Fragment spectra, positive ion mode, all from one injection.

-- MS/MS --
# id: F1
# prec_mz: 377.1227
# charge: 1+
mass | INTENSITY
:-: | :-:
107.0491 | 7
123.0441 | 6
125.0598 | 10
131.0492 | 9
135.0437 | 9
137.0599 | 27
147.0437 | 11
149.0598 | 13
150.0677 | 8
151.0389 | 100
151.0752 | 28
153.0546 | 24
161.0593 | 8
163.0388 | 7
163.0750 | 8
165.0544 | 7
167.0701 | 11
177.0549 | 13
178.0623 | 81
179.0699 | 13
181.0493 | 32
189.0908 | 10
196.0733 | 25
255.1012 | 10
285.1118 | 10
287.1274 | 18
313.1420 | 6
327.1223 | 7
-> Ion C19H21O8+, likely [M+H]+ of C19H20O8; structure open. Estimated probability 0.85. Observed at 9.7 min.
Peak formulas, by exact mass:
287.1274 = C17H19O4+ (loss of C2H2O4)
285.1118 = C17H17O4+ (loss of C2H4O4)
255.1012 = C16H15O3+
196.0733 = C10H12O4+•
189.0908 = C12H13O2+
181.0493 = C9H9O4+
179.0699 = C10H11O3+
178.0623 = C10H10O3+•
177.0549 = C10H9O3+
167.0701 = C9H11O3+
165.0544 = C9H9O3+
163.0750 = C10H11O2+
163.0388 = C9H7O3+
161.0593 = C10H9O2+
153.0546 = C8H9O3+
151.0752 = C9H11O2+
151.0389 = C8H7O3+
149.0598 = C9H9O2+
147.0437 = C9H7O2+
137.0599 = C8H9O2+
135.0437 = C8H7O2+
131.0492 = C9H7O+
125.0598 = C7H9O2+
123.0441 = C7H7O2+
107.0491 = C7H7O+

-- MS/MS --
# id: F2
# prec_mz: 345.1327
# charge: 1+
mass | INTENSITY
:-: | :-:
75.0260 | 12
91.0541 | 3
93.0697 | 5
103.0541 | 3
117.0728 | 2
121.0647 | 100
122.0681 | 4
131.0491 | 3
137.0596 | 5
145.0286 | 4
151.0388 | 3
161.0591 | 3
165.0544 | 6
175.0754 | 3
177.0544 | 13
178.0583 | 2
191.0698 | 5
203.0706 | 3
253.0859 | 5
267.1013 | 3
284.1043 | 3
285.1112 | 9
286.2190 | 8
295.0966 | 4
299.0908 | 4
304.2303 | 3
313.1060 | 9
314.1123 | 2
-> Ion C19H21O6+, likely [M+H]+ of C19H20O6; structure open. Estimated probability 0.82. Observed at 9.8 min.
Peak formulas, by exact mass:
313.1060 = C18H17O5+ (loss of CH4O)
299.0908 = C17H15O5+ (loss of C2H6O)
285.1112 = C17H17O4+ (loss of C2H4O2)
253.0859 = C16H13O3+ (loss of C3H8O3)
191.0698 = C11H11O3+
177.0544 = C10H9O3+
165.0544 = C9H9O3+
145.0286 = C9H5O2+
137.0596 = C8H9O2+
121.0647 = C8H9O+
93.0697 = C7H9+

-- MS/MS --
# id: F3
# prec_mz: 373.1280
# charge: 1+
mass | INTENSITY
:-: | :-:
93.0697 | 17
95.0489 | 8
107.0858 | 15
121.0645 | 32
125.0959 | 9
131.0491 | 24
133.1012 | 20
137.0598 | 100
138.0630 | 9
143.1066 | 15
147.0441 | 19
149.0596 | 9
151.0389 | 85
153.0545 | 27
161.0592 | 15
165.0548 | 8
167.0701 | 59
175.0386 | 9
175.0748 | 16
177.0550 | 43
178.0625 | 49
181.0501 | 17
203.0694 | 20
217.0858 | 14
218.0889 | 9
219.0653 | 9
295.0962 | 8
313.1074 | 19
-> Best ion formula, uncertain: C20H21O7+. Estimated probability 0.65. Observed at 9.8 min.
Peak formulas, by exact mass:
313.1074 = C18H17O5+ (loss of C2H4O2)
295.0962 = C18H15O4+ (loss of C2H6O3)
219.0653 = C12H11O4+
217.0858 = C13H13O3+
203.0694 = C12H11O3+
181.0501 = C9H9O4+
178.0625 = C10H10O3+•
177.0550 = C10H9O3+
175.0748 = C11H11O2+
175.0386 = C10H7O3+
167.0701 = C9H11O3+
165.0548 = C9H9O3+
161.0592 = C10H9O2+
153.0545 = C8H9O3+
151.0389 = C8H7O3+
149.0596 = C9H9O2+
147.0441 = C9H7O2+
143.1066 = C8H15O2+
137.0598 = C8H9O2+
133.1012 = C10H13+
131.0491 = C9H7O+
125.0959 = C8H13O+
121.0645 = C8H9O+
107.0858 = C8H11+
95.0489 = C6H7O+
93.0697 = C7H9+

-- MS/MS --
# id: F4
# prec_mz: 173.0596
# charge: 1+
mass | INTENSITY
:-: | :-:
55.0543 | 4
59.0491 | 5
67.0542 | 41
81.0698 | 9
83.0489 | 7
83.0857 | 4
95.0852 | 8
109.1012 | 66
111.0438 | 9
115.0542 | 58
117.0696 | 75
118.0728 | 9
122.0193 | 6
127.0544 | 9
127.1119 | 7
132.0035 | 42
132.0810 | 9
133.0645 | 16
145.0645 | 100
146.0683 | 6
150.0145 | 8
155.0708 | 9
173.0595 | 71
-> Composition C11H9O2+; not identified further. Estimated probability 0.99. Observed at 9.8 min.
Peak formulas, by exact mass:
173.0595 = precursor
145.0645 = C10H9O+ (loss of CO)
127.0544 = C10H7+ (loss of CH2O2)
117.0696 = C9H9+ (loss of C2O2)
115.0542 = C9H7+ (loss of C2H2O2)

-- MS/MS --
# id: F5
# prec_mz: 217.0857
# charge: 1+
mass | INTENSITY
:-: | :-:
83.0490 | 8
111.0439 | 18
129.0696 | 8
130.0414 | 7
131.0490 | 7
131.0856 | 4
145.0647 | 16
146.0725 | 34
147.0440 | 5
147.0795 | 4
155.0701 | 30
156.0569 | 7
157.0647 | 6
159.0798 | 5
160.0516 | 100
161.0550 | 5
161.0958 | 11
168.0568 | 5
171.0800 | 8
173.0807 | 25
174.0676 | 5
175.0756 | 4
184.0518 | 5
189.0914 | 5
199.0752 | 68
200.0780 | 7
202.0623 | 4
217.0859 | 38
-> Composition C13H13O3+; not identified further. Estimated probability 1.00. Observed at 9.8 min.
Peak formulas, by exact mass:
217.0859 = precursor
199.0752 = C13H11O2+ (loss of H2O)
189.0914 = C12H13O2+ (loss of CO)
175.0756 = C11H11O2+ (loss of C2H2O)
171.0800 = C12H11O+ (loss of CH2O2)
161.0958 = C11H13O+ (loss of C2O2)
160.0516 = C10H8O2+•
159.0798 = C11H11O+ (loss of C2H2O2)
157.0647 = C11H9O+ (loss of C2H4O2)
147.0440 = C9H7O2+ (loss of C4H6O)
146.0725 = C10H10O+•
145.0647 = C10H9O+ (loss of C3H4O2)
131.0490 = C9H7O+ (loss of C4H6O2)
129.0696 = C10H9+ (loss of C3H4O3)
111.0439 = C6H7O2+
83.0490 = C5H7O+

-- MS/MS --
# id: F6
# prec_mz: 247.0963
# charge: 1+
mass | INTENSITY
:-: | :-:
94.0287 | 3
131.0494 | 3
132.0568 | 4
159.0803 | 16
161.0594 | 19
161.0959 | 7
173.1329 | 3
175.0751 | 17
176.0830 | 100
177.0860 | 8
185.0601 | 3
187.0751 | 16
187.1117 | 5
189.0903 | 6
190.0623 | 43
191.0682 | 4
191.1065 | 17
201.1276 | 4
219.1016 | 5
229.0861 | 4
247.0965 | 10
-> Composition C14H15O4+; not identified further. Estimated probability 0.99. Observed at 9.7 min.
Peak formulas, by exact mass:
247.0965 = precursor
219.1016 = C13H15O3+ (loss of CO)
191.1065 = C12H15O2+ (loss of C2O2)
190.0623 = C11H10O3+•
189.0903 = C12H13O2+ (loss of C2H2O2)
187.0751 = C12H11O2+ (loss of C2H4O2)
176.0830 = C11H12O2+•
175.0751 = C11H11O2+ (loss of C3H4O2)
161.0959 = C11H13O+ (loss of C3H2O3)
161.0594 = C10H9O2+ (loss of C4H6O2)
159.0803 = C11H11O+ (loss of C3H4O3)

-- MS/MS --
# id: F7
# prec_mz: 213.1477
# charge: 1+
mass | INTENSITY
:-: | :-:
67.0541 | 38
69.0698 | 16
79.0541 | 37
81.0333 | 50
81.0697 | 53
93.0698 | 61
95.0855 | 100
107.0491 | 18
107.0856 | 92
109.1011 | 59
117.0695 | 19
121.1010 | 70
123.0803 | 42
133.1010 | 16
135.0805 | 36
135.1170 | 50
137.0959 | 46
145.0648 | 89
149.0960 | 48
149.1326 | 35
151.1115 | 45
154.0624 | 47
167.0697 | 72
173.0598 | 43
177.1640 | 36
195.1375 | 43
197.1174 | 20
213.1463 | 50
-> Composition C12H21O3+; not identified further. Estimated probability 1.00. Observed at 9.9 min.
Peak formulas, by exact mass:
213.1463 = precursor
197.1174 = C11H17O3+ (loss of CH4)
195.1375 = C12H19O2+ (loss of H2O)
151.1115 = C10H15O+ (loss of C2H6O2)
149.1326 = C11H17+ (loss of CH2O2 + H2O)
149.0960 = C10H13O+ (loss of C2H8O2)
137.0959 = C9H13O+ (loss of C3H8O2)
135.1170 = C10H15+ (loss of C2H6O3)
135.0805 = C9H11O+ (loss of C3H10O2)
133.1010 = C10H13+ (loss of C2H8O3)
123.0803 = C8H11O+ (loss of C4H10O2)
121.1010 = C9H13+ (loss of C3H8O3)
117.0695 = C9H9+ (loss of C3H12O3)
109.1011 = C8H13+
107.0856 = C8H11+
107.0491 = C7H7O+
95.0855 = C7H11+
93.0698 = C7H9+
81.0697 = C6H9+
81.0333 = C5H5O+
79.0541 = C6H7+
69.0698 = C5H9+
67.0541 = C5H7+

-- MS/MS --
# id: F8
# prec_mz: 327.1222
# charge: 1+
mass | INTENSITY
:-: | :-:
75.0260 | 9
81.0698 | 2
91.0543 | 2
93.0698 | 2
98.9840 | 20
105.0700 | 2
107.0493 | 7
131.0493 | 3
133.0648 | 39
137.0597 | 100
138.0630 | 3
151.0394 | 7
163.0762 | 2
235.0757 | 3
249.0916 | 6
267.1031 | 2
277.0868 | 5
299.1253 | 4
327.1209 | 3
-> Composition C19H19O5+; not identified further. Estimated probability 0.97. Observed at 9.9 min.
Peak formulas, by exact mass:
327.1209 = precursor
249.0916 = C17H13O2+ (loss of C2H6O3)
151.0394 = C8H7O3+
137.0597 = C8H9O2+
133.0648 = C9H9O+
107.0493 = C7H7O+

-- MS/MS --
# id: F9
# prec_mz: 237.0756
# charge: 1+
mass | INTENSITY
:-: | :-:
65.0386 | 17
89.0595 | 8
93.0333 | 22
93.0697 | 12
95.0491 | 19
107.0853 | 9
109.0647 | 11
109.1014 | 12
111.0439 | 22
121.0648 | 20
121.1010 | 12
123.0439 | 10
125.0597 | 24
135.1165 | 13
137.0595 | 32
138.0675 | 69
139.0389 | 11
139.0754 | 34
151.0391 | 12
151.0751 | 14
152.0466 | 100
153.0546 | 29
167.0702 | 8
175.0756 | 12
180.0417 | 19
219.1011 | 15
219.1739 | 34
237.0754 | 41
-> Composition C12H13O5+; not identified further. Estimated probability 0.98. Observed at 9.9 min.
Peak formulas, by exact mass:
237.0754 = precursor
180.0417 = C9H8O4+•
175.0756 = C11H11O2+ (loss of CH2O3)
167.0702 = C9H11O3+ (loss of C3H2O2)
153.0546 = C8H9O3+ (loss of C4H4O2)
152.0466 = C8H8O3+•
151.0751 = C9H11O2+ (loss of C3H2O3)
151.0391 = C8H7O3+ (loss of C4H6O2)
139.0754 = C8H11O2+ (loss of C4H2O3)
139.0389 = C7H7O3+ (loss of C5H6O2)
138.0675 = C8H10O2+•
137.0595 = C8H9O2+
125.0597 = C7H9O2+
123.0439 = C7H7O2+
121.1010 = C9H13+
121.0648 = C8H9O+
111.0439 = C6H7O2+
109.0647 = C7H9O+
107.0853 = C8H11+
95.0491 = C6H7O+
93.0697 = C7H9+
93.0333 = C6H5O+
89.0595 = C4H9O2+
65.0386 = C5H5+

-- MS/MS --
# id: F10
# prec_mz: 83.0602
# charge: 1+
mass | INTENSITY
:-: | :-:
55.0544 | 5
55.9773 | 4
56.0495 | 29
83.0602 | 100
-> Ion C4H7N2+, likely [M+H]+ of C4H6N2; structure open. Estimated probability 0.99. Observed at 9.8 min.
Peak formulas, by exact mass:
83.0602 = precursor
56.0495 = C3H6N+ (loss of HCN)
Chance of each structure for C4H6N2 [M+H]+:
Fomepizole, Cc1cn[nH]c1, p=0.38
1-Methylimidazole, Cn1ccnc1, p=0.12
4-methylimidazole, Cc1cnc[nH]1, p=0.06
not listed, p=0.44

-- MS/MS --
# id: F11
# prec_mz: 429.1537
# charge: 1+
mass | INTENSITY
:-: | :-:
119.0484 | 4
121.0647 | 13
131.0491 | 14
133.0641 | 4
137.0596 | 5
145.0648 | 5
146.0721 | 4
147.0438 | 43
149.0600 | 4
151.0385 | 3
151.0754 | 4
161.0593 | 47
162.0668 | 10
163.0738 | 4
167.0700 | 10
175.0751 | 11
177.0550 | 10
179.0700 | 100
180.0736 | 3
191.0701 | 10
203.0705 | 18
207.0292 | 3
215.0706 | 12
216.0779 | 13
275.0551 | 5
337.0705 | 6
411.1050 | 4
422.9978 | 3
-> Best ion formula, uncertain: C23H25O8+. Estimated probability 0.81. Observed at 9.8 min.
Peak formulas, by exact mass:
275.0551 = C14H11O6+
216.0779 = C13H12O3+•
215.0706 = C13H11O3+
203.0705 = C12H11O3+
191.0701 = C11H11O3+
179.0700 = C10H11O3+
177.0550 = C10H9O3+
175.0751 = C11H11O2+
167.0700 = C9H11O3+
161.0593 = C10H9O2+
151.0754 = C9H11O2+
147.0438 = C9H7O2+
145.0648 = C10H9O+
137.0596 = C8H9O2+
131.0491 = C9H7O+
121.0647 = C8H9O+

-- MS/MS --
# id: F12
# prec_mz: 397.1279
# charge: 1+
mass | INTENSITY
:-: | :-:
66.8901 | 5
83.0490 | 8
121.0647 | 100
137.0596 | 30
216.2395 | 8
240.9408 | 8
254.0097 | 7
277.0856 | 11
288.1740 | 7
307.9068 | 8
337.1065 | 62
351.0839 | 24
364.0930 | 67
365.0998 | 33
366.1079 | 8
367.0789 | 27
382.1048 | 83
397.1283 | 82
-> Best ion formula, uncertain: C22H21O7+. Estimated probability 0.81. Observed at 9.8 min.
Peak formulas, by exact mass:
397.1283 = precursor
382.1048 = C21H18O7+•
364.0930 = C21H16O6+•
337.1065 = C20H17O5+ (loss of C2H4O2)
277.0856 = C18H13O3+
137.0596 = C8H9O2+
121.0647 = C8H9O+
83.0490 = C5H7O+

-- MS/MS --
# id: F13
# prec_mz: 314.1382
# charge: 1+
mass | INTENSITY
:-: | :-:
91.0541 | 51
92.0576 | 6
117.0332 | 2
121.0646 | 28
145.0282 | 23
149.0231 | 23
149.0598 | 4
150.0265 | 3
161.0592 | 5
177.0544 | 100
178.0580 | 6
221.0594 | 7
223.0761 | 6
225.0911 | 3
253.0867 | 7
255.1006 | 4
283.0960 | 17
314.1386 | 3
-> [M+H]+ of C18H19NO4. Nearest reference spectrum feruloyltyramine, COc1cc(C=CC(=O)NCCc2ccc(O)cc2)ccc1O; the fit is partial, so an isomer is as likely. Class: Benzenoids / Phenols. Observed at 9.8 min.
Peak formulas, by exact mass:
314.1386 = precursor
177.0544 = C10H9O3+
149.0598 = C9H9O2+
145.0282 = C9H5O2+
121.0646 = C8H9O+
117.0332 = C8H5O+
91.0541 = C7H7+

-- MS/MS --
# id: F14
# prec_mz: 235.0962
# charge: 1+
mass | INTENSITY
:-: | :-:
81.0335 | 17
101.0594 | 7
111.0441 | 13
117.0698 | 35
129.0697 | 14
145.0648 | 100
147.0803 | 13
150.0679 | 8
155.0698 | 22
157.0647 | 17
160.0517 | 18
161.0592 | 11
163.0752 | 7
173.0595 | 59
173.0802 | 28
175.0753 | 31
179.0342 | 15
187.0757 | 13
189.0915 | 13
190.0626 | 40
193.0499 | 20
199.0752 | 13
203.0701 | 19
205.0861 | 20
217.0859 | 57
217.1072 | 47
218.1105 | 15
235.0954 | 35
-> Composition C13H15O4+; not identified further. Estimated probability 1.00. Observed at 9.7 min.
Peak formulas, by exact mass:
235.0954 = precursor
217.0859 = C13H13O3+ (loss of H2O)
205.0861 = C12H13O3+ (loss of CH2O)
203.0701 = C12H11O3+ (loss of CH4O)
199.0752 = C13H11O2+ (loss of 2 H2O)
193.0499 = C10H9O4+ (loss of C3H6)
190.0626 = C11H10O3+•
189.0915 = C12H13O2+ (loss of CH2O2)
187.0757 = C12H11O2+ (loss of CH4O2)
179.0342 = C9H7O4+ (loss of C4H8)
175.0753 = C11H11O2+ (loss of C2H4O2)
173.0595 = C11H9O2+ (loss of C2H6O2)
163.0752 = C10H11O2+ (loss of C3H4O2)
161.0592 = C10H9O2+ (loss of C3H6O2)
160.0517 = C10H8O2+•
157.0647 = C11H9O+ (loss of C2H6O3)
155.0698 = C8H11O3+ (loss of C5H4O)
147.0803 = C10H11O+ (loss of C3H4O3)
145.0648 = C10H9O+ (loss of C3H6O3)
129.0697 = C10H9+
117.0698 = C9H9+
111.0441 = C6H7O2+
101.0594 = C5H9O2+
81.0335 = C5H5O+

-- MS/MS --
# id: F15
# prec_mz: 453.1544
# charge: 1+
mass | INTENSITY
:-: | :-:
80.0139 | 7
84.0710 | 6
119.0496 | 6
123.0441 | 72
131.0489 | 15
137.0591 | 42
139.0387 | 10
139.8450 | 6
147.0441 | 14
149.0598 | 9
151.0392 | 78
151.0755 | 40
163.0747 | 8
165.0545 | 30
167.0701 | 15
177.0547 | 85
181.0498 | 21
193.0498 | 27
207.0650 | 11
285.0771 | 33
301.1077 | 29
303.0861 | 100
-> Ion C25H25O8+, likely [M+H]+ of C25H24O8; structure open. Likely class: Flavonoids. Estimated probability 0.94. Observed at 9.9 min.
Peak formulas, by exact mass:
303.0861 = C16H15O6+
301.1077 = C17H17O5+
207.0650 = C11H11O4+
193.0498 = C10H9O4+
181.0498 = C9H9O4+
177.0547 = C10H9O3+
167.0701 = C9H11O3+
165.0545 = C9H9O3+
163.0747 = C10H11O2+
151.0755 = C9H11O2+
151.0392 = C8H7O3+
149.0598 = C9H9O2+
147.0441 = C9H7O2+
139.0387 = C7H7O3+
137.0591 = C8H9O2+
131.0489 = C9H7O+
123.0441 = C7H7O2+
119.0496 = C8H7O+

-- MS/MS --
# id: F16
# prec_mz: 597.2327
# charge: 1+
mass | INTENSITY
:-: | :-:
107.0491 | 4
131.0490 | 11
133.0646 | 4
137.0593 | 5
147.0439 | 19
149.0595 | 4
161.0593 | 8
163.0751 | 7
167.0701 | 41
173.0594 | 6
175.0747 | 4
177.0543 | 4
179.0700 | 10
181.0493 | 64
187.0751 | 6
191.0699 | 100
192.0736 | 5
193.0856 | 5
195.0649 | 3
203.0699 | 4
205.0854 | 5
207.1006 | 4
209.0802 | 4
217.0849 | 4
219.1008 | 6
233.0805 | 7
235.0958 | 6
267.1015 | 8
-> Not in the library, but it fragments like HDPP-syringaresinol (COc1cc(C(=O)C(CO)Oc2c(OC)cc(C3OCC4C(c5cc(OC)c(O)c(OC)c5)OCC34)cc2OC)cc(OC)c1O) offset by -46.0055 = -CH2O2. (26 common, 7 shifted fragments) Formula C32H36O11, [M+H]+. The link is tentative. Observed at 9.8 min.
Peak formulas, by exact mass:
267.1015 = C17H15O3+
235.0958 = C13H15O4+
233.0805 = C13H13O4+
219.1008 = C13H15O3+
217.0849 = C13H13O3+
209.0802 = C11H13O4+
205.0854 = C12H13O3+
203.0699 = C12H11O3+
195.0649 = C10H11O4+
193.0856 = C11H13O3+
191.0699 = C11H11O3+
187.0751 = C12H11O2+
181.0493 = C9H9O4+
179.0700 = C10H11O3+
175.0747 = C11H11O2+
173.0594 = C11H9O2+
167.0701 = C9H11O3+
163.0751 = C10H11O2+
161.0593 = C10H9O2+
149.0595 = C9H9O2+
137.0593 = C8H9O2+
133.0646 = C9H9O+
131.0490 = C9H7O+
107.0491 = C7H7O+

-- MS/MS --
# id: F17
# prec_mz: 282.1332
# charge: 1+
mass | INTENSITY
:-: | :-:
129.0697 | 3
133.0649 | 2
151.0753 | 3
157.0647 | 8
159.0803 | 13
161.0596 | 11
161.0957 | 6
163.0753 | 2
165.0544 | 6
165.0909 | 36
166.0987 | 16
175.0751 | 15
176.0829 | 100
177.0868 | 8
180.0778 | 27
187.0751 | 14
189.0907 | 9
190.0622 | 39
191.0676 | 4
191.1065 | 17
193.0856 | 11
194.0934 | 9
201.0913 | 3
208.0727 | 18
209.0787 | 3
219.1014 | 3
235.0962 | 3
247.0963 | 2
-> Composition C14H20NO5+; not identified further. Estimated probability 0.99. Observed at 9.7 min.
Peak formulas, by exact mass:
208.0727 = C11H12O4+•
193.0856 = C11H13O3+ (loss of C3H7NO2)
191.1065 = C12H15O2+ (loss of C2H5NO3)
190.0622 = C11H10O3+•
189.0907 = C12H13O2+ (loss of C2H7NO3)
187.0751 = C12H11O2+ (loss of C2H9NO3)
180.0778 = C10H12O3+•
176.0829 = C11H12O2+•
175.0751 = C11H11O2+
166.0987 = C10H14O2+•
165.0909 = C10H13O2+
165.0544 = C9H9O3+
161.0957 = C11H13O+
161.0596 = C10H9O2+
159.0803 = C11H11O+
157.0647 = C11H9O+

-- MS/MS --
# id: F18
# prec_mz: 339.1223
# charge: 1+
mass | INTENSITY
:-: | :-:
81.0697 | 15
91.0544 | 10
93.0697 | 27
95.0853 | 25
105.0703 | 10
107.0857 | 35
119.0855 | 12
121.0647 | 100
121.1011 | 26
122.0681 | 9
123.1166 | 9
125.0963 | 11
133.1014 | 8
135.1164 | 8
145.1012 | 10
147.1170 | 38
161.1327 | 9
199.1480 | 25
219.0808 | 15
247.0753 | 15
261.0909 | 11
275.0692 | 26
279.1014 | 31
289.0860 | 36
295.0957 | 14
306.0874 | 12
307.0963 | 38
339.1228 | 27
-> Composition C20H19O5+; not identified further. Estimated probability 0.99. Observed at 9.8 min.
Peak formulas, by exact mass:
339.1228 = precursor
307.0963 = C19H15O4+ (loss of CH4O)
306.0874 = C19H14O4+•
295.0957 = C18H15O4+ (loss of C2H4O)
289.0860 = C19H13O3+ (loss of CH6O2)
279.1014 = C18H15O3+ (loss of C2H4O2)
275.0692 = C18H11O3+ (loss of C2H8O2)
261.0909 = C18H13O2+ (loss of C2H6O3)
247.0753 = C17H11O2+ (loss of C3H8O3)
219.0808 = C16H11O+
145.1012 = C11H13+
133.1014 = C10H13+
125.0963 = C8H13O+
121.1011 = C9H13+
121.0647 = C8H9O+
119.0855 = C9H11+
107.0857 = C8H11+
105.0703 = C8H9+
95.0853 = C7H11+
93.0697 = C7H9+
91.0544 = C7H7+
81.0697 = C6H9+

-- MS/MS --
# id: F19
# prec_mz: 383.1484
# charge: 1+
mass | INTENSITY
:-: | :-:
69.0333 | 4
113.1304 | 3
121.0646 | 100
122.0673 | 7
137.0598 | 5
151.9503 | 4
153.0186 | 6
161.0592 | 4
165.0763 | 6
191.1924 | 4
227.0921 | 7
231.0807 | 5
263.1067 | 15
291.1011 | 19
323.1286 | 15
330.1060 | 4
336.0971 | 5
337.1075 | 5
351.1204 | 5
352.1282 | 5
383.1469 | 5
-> Composition C22H23O6+; not identified further. Estimated probability 0.99. Observed at 9.8 min.
Peak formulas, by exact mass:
383.1469 = precursor
337.1075 = C20H17O5+ (loss of C2H6O)
323.1286 = C20H19O4+ (loss of C2H4O2)
291.1011 = C19H15O3+ (loss of C3H8O3)
263.1067 = C18H15O2+
231.0807 = C17H11O+
165.0763 = C6H13O5+
161.0592 = C10H9O2+
153.0186 = C7H5O4+
137.0598 = C8H9O2+
121.0646 = C8H9O+
69.0333 = C4H5O+

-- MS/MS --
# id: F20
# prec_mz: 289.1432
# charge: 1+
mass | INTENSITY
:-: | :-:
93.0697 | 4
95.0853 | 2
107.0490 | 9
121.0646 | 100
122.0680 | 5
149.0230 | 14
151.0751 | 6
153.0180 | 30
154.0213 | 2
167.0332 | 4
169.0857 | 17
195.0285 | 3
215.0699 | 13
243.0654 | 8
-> Composition C17H21O4+; not identified further. Estimated probability 1.00. Observed at 9.8 min.
Peak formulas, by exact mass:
215.0699 = C13H11O3+ (loss of C4H10O)
169.0857 = C9H13O3+
153.0180 = C7H5O4+
151.0751 = C9H11O2+
149.0230 = C8H5O3+
121.0646 = C8H9O+
107.0490 = C7H7O+
93.0697 = C7H9+

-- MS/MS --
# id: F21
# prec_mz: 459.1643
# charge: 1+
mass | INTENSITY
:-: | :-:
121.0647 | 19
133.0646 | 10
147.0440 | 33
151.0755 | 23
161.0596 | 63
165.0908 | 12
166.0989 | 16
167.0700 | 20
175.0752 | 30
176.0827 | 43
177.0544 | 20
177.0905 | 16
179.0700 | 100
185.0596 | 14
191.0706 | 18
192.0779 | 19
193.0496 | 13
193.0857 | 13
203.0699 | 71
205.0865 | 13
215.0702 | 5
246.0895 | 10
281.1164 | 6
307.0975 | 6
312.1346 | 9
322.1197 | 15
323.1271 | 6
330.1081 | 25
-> Ion C24H27O9+, likely [M+H]+ of C24H26O9; structure open. Estimated probability 0.82. Observed at 9.8 min.
Peak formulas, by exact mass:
323.1271 = C20H19O4+
322.1197 = C20H18O4+•
281.1164 = C18H17O3+
215.0702 = C13H11O3+
205.0865 = C12H13O3+
203.0699 = C12H11O3+
193.0857 = C11H13O3+
193.0496 = C10H9O4+
192.0779 = C11H12O3+•
191.0706 = C11H11O3+
185.0596 = C12H9O2+
179.0700 = C10H11O3+
177.0905 = C11H13O2+
177.0544 = C10H9O3+
176.0827 = C11H12O2+•
175.0752 = C11H11O2+
167.0700 = C9H11O3+
166.0989 = C10H14O2+•
165.0908 = C10H13O2+
161.0596 = C10H9O2+
151.0755 = C9H11O2+
147.0440 = C9H7O2+
133.0646 = C9H9O+
121.0647 = C8H9O+

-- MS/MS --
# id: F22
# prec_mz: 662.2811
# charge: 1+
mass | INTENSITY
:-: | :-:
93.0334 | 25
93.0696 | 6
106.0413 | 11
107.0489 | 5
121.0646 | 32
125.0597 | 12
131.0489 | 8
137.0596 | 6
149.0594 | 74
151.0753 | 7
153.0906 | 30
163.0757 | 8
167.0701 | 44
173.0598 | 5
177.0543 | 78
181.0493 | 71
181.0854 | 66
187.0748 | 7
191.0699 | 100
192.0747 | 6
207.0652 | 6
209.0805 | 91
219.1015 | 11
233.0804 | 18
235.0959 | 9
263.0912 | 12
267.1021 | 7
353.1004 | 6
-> Ion C33H44NO13+, likely [M+NH4]+ of C33H40O13; structure open. Estimated probability 0.99. Observed at 9.8 min.
Peak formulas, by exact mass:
353.1004 = C20H17O6+
267.1021 = C17H15O3+
263.0912 = C14H15O5+
235.0959 = C13H15O4+
233.0804 = C13H13O4+
219.1015 = C13H15O3+
209.0805 = C11H13O4+
207.0652 = C11H11O4+
191.0699 = C11H11O3+
187.0748 = C12H11O2+
181.0854 = C10H13O3+
181.0493 = C9H9O4+
177.0543 = C10H9O3+
173.0598 = C11H9O2+
167.0701 = C9H11O3+
163.0757 = C10H11O2+
153.0906 = C9H13O2+
151.0753 = C9H11O2+
149.0594 = C9H9O2+
137.0596 = C8H9O2+
131.0489 = C9H7O+
125.0597 = C7H9O2+
121.0646 = C8H9O+
107.0489 = C7H7O+
106.0413 = C7H6O+•
93.0696 = C7H9+
93.0334 = C6H5O+

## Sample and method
The study covers: Bacteria, Fungi
Mass spectrometer: Q Exactive Plus
Preparation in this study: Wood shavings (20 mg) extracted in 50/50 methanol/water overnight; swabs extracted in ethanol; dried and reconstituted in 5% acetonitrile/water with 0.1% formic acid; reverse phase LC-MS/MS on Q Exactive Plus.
Material: wood shavings extract
Method: reverse phase LC-MS/MS, Q Exactive Plus
Project: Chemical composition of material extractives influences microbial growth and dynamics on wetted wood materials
